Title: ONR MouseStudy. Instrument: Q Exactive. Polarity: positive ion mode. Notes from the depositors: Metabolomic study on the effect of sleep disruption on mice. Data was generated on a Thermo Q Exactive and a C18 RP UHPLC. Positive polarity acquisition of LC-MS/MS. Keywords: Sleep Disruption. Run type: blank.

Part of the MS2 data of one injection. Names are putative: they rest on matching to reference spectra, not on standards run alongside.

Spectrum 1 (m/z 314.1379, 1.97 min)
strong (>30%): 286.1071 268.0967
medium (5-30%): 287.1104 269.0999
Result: Fragments: 286.1071 C16H16NO4+, 268.0967 C16H14NO3+. C18H19NO4, seen as [M+H]+; assigned to Coumarin 314, CCOC(=O)c1cc2cc3c4c(c2oc1=O)CCCN4CCC3.
Ranked candidates for C18H19NO4 [M+H]+: Coumarin 314, CCOC(=O)c1cc2cc3c4c(c2oc1=O)CCCN4CCC3 (0.94) | not listed (0.06)

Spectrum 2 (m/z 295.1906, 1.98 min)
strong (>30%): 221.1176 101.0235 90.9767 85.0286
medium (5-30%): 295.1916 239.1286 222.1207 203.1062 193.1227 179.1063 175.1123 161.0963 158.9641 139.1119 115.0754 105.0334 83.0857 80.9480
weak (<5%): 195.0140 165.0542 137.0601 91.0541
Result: Fragment formulas: 221.1176 C13H17O3+, 101.0235 C4H5O3+, 85.0286 C4H5O2+. The ion is C17H27O4+.

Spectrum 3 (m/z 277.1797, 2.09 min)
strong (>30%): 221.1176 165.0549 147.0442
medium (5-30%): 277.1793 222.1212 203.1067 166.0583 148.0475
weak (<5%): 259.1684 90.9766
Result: Fragment formulas: 165.0549 C9H9O3+, 147.0442 C9H7O2+. The ion is C17H25O3+.

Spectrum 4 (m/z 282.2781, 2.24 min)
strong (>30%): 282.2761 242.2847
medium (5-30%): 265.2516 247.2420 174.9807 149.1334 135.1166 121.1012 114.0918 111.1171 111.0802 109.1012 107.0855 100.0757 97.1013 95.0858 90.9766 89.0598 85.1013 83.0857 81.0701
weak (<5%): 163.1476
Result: Fragment formulas: 247.2420 C18H31+, 135.1166 C10H15+, 109.1012 C8H13+, 97.1013 C7H13+, 83.0857 C6H11+, 81.0701 C6H9+. The ion is C18H36NO+.

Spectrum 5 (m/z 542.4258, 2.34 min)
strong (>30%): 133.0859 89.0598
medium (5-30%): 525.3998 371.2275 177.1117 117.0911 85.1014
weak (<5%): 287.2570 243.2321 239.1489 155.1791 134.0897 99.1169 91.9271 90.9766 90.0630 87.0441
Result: Main product ions: 177.1117 C8H17O4+, 133.0859 C6H13O3+, 89.0598 C4H9O2+, 85.1014 C6H13+. Level 3: related to the [M+NH4]+ ion of Polidocanol, CCCCCCCCCCCCOCCOCCOCCOCCOCCOCCOCCOCCOCCO, with -C3H6O (-58.0419 Da). 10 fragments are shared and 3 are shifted. So [M+NH4]+ of C27H56O9. The link is tentative.

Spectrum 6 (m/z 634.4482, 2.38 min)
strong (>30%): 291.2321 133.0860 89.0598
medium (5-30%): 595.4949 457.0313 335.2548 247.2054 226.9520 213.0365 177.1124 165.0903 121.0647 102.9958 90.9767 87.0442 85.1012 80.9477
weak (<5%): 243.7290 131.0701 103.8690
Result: Fragments: 291.2321 C19H31O2+, 177.1124 C8H17O4+, 133.0860 C6H13O3+, 89.0598 C4H9O2+, 87.0442 C4H7O2+, 85.1012 C6H13+. Formula C33H60O10, ion [M+NH4]+. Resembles Nonoxynol-9 (CCCCCCCCCc1ccc(OCCOCCOCCOCCOCCOCCOCCOCCOCCO)cc1) but not peak for peak; possibly an isomer.

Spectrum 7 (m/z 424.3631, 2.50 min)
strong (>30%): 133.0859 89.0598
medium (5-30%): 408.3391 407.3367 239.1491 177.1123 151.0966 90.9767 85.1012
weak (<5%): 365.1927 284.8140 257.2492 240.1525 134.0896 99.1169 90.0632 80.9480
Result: Laureth-5, CCCCCCCCCCCCOCCOCCOCCOCCOCCO or a close isomer (C22H46O6, [M+NH4]+).
Ranked candidates for C22H46O6 [M+NH4]+: Laureth-5, CCCCCCCCCCCCOCCOCCOCCOCCOCCO (0.47) | not listed (0.53)

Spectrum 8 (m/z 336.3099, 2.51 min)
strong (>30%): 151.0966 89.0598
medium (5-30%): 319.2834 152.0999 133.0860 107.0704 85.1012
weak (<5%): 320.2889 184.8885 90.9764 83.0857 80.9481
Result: Peaks explained: 151.0966 C6H15O4+, 85.1012 C6H13+. Triethylene Glycol Monododecyl Ether, CCCCCCCCCCCCOCCOCCOCCO or a close isomer (C18H38O4, [M+NH4]+).
Ranked candidates for C18H38O4 [M+NH4]+: Triethylene Glycol Monododecyl Ether, CCCCCCCCCCCCOCCOCCOCCO (0.48) | 2-[2-[2-(10-methylundecoxy)ethoxy]ethoxy]ethanol, CC(C)CCCCCCCCCOCCOCCOCCO (0.06) | 2-[2-[2-(3-methylundecoxy)ethoxy]ethoxy]ethanol, CCCCCCCCC(C)CCOCCOCCOCCO (0.05) | 2-[2-[2-(9-methylundecoxy)ethoxy]ethoxy]ethanol, CCC(C)CCCCCCCCOCCOCCOCCO (0.04) | 2-[2-[2-(5-methylundecoxy)ethoxy]ethoxy]ethanol, CCCCCCC(C)CCCCOCCOCCOCCO (0.03) | not listed (0.34)

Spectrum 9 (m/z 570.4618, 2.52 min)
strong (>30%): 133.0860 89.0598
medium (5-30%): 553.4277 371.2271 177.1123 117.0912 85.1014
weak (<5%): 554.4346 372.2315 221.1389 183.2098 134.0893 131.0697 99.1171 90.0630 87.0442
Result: Fragment formulas: 177.1123 C8H17O4+, 133.0860 C6H13O3+, 89.0598 C4H9O2+, 85.1014 C6H13+. Likely formula C29H60O9 ([M+NH4]+, ion C29H64NO9+).
Ranked candidates for C29H60O9 [M+NH4]+: CCCCCCCCCCCC(C)OCCOCCOCCOCCOCCOCCOCCOCCO (0.26) | CCCCCCCCCCCCCOCCOCCOCCOCCOCCOCCOCCOCCO (0.14) | CCCCCCCCCCC(CC)OCCOCCOCCOCCOCCOCCOCCOCCO (in silico) (0.04) | CCCCCCC(CCCCCC)OCCOCCOCCOCCOCCOCCOCCOCCO (in silico) (0.03) | not listed (0.53)

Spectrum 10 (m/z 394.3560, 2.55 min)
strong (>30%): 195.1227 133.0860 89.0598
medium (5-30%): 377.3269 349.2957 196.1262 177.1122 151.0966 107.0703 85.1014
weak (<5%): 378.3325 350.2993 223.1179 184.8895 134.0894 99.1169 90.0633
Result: Fragments: 377.3269 C21H45O5+, 195.1227 C8H19O5+, 151.0966 C6H15O4+, 85.1014 C6H13+. Likely formula C21H44O5 ([M+NH4]+, ion C21H48NO5+).
Ranked candidates for C21H44O5 [M+NH4]+: 2-[2-[2-(2-tridecoxyethoxy)ethoxy]ethoxy]ethanol, CCCCCCCCCCCCCOCCOCCOCCOCCO (0.09) | 2-[2-[2-(2-tridecan-7-yloxyethoxy)ethoxy]ethoxy]ethanol, CCCCCCC(CCCCCC)OCCOCCOCCOCCO (0.06) | CCCCCCCCCCCC(C)OCCOCCOCCOCCO (in silico) (0.04) | not listed (0.81)

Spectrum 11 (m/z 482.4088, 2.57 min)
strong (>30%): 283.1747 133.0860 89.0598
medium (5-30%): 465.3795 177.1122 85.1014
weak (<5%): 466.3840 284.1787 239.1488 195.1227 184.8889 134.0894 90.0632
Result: Main product ions: 465.3795 C25H53O7+, 283.1747 C12H27O7+, 85.1014 C6H13+. Likely formula C25H52O7 ([M+NH4]+, ion C25H56NO7+).
Ranked candidates for C25H52O7 [M+NH4]+: CCCCCCCCCCCCCOCCOCCOCCOCCOCCOCCO (0.50) | not listed (0.50)

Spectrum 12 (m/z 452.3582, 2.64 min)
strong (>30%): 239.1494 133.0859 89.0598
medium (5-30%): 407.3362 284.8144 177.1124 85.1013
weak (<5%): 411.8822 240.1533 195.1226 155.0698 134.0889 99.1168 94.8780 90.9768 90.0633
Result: Peaks explained: 407.3362 C22H47O6+, 239.1494 C10H23O6+, 133.0859 C6H13O3+, 89.0598 C4H9O2+. Likely formula C23H46O7 ([M+NH4]+, ion C23H50NO7+).
Ranked candidates for C23H46O7 [M+NH4]+: C=CCCCCCCCCCOCCOCCOCCOCCOCCOCCO (0.08) | CCCCCCCCCCCCOCCOCCOCCOCCOCCOC=O (in silico) (0.08) | not listed (0.84)

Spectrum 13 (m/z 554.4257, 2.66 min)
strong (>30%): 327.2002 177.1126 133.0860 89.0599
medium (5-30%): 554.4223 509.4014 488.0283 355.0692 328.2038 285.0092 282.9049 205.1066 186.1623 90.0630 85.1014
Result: Assigned ions: 327.2002 C14H31O8+, 133.0860 C6H13O3+, 89.0599 C4H9O2+. Likely formula C28H56O9 ([M+NH4]+, ion C28H60NO9+).
Ranked candidates for C28H56O9 [M+NH4]+: CCCCCCCCCCCCCOCCOCCOCCOCCOCCOCCOCCOC=O (in silico) (0.14) | not listed (0.86)

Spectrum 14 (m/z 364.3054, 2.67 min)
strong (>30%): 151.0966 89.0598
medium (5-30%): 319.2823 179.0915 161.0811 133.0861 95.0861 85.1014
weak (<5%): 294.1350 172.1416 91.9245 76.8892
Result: Peaks explained: 179.0915 C7H15O5+, 161.0811 C7H13O4+, 151.0966 C6H15O4+, 85.1014 C6H13+. Likely formula C19H38O5 ([M+NH4]+, ion C19H42NO5+).
Ranked candidates for C19H38O5 [M+NH4]+: 2-[2-(2-dodecoxyethoxy)ethoxy]ethyl formate, CCCCCCCCCCCCOCCOCCOCCOC=O (0.30) | not listed (0.70)

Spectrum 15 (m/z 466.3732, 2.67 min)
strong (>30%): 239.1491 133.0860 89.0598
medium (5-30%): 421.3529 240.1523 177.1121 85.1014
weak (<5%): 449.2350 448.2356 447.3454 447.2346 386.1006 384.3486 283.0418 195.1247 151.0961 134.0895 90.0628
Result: Peaks explained: 421.3529 C23H49O6+, 239.1491 C10H23O6+, 151.0961 C6H15O4+, 85.1014 C6H13+. Likely formula C24H48O7 ([M+NH4]+, ion C24H52NO7+).

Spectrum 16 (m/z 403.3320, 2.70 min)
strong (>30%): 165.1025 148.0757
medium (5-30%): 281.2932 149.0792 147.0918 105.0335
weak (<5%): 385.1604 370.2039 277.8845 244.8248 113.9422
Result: Main product ions: 165.1025 C9H13N2O+, 148.0757 C9H10NO+. Likely formula C25H42N2O2 ([M+H]+, ion C25H43N2O2+).

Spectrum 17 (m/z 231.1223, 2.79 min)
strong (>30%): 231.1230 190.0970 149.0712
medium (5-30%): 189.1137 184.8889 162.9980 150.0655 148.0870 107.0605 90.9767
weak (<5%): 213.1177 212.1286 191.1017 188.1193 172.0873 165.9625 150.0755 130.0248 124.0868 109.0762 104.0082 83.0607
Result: Assigned ions: 190.0970 C10H12N3O+, 149.0712 C8H9N2O+. The ion is C12H15N4O+.

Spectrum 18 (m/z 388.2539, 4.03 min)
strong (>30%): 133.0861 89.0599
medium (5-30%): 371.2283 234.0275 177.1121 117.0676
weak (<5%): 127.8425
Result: Fragment formulas: 371.2283 C16H35O9+, 177.1121 C8H17O4+, 133.0861 C6H13O3+, 89.0599 C4H9O2+. Octaethylene glycol, OCCOCCOCCOCCOCCOCCOCCOCCO or a close isomer (C16H34O9, [M+NH4]+).
Ranked candidates for C16H34O9 [M+NH4]+: Octaethylene glycol, OCCOCCOCCOCCOCCOCCOCCOCCO (0.45) | not listed (0.55)

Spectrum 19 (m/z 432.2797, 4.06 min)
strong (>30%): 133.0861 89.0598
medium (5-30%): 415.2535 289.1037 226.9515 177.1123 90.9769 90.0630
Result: Main product ions: 415.2535 C18H39O10+, 177.1123 C8H17O4+, 133.0861 C6H13O3+, 89.0598 C4H9O2+. Nonaethylene glycol, OCCOCCOCCOCCOCCOCCOCCOCCOCCO or a close isomer (C18H38O10, [M+NH4]+).
Ranked candidates for C18H38O10 [M+NH4]+: Nonaethylene glycol, OCCOCCOCCOCCOCCOCCOCCOCCOCCO (0.43) | not listed (0.57)

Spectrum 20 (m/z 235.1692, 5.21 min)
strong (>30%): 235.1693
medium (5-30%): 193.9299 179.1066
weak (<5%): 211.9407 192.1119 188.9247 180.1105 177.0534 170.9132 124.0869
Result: The ion is C15H23O2+.

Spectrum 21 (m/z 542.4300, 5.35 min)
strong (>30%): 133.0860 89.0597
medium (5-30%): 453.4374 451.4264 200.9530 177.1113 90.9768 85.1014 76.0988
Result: Peaks explained: 133.0860 C6H13O3+, 89.0597 C4H9O2+. Likely formula C27H56O9 ([M+NH4]+, ion C27H60NO9+). Class: Organooxygen compounds.
Ranked candidates for C27H56O9 [M+NH4]+: CCCCCCCCCCCOCCOCCOCCOCCOCCOCCOCCOCCO (0.52) | not listed (0.48)

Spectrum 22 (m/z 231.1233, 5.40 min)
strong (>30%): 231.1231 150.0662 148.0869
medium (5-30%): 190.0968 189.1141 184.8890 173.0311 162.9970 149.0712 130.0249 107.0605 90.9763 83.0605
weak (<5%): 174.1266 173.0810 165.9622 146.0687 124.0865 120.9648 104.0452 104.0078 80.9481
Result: Main product ions: 190.0968 C10H12N3O+, 150.0662 C7H8N3O+, 149.0712 C8H9N2O+, 148.0869 C8H10N3+, 107.0605 C6H7N2+, 83.0605 C4H7N2+. The ion is C12H15N4O+.

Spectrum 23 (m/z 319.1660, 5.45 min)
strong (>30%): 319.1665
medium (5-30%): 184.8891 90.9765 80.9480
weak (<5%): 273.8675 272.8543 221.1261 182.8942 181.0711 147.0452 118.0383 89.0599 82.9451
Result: No confident match or formula.

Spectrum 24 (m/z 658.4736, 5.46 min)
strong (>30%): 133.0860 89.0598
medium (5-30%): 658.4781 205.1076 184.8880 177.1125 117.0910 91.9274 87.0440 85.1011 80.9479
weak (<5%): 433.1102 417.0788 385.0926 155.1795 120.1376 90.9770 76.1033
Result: Peaks explained: 205.1076 C9H17O5+, 177.1125 C8H17O4+, 133.0860 C6H13O3+, 89.0598 C4H9O2+, 87.0440 C4H7O2+, 85.1011 C6H13+. Likely formula C32H64O12 ([M+NH4]+, ion C32H68NO12+).
Ranked candidates for C32H64O12 [M+NH4]+: CCCCCCCCCCCC(=O)OCCOCCOCCOCCOCCOCCOCCOCCOCCOCCO (0.06) | CCCCCCCCCCOCCOCCOCCOCCOCCOCCOCCOCCOCCOCCOC(C)=O (0.05) | CCCCCCCCCCCCOCCOCCOCCOCCOCCOCCOCCOCCOCCOCC(=O)O (0.04) | CCCCCCCCCCCOCCOCCOCCOCCOCCOCCOCCOCCOCCOCCC(=O)O (in silico) (0.03) | not listed (0.82)

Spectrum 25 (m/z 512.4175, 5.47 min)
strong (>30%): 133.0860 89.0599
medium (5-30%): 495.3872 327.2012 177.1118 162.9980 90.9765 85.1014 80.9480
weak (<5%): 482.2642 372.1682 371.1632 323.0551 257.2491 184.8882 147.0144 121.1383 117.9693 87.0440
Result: Fragments: 495.3872 C26H55O8+, 327.2012 C14H31O8+, 177.1118 C8H17O4+, 133.0860 C6H13O3+, 89.0599 C4H9O2+, 85.1014 C6H13+. Likely formula C26H54O8 ([M+NH4]+, ion C26H58NO8+).
Ranked candidates for C26H54O8 [M+NH4]+: Dodecylheptaglycol, CCCCCCCCCCCCOCCOCCOCCOCCOCCOCCOCCO (0.30) | CCCCCCCCCCC(C)OCCOCCOCCOCCOCCOCCOCCO (in silico) (0.05) | not listed (0.65)
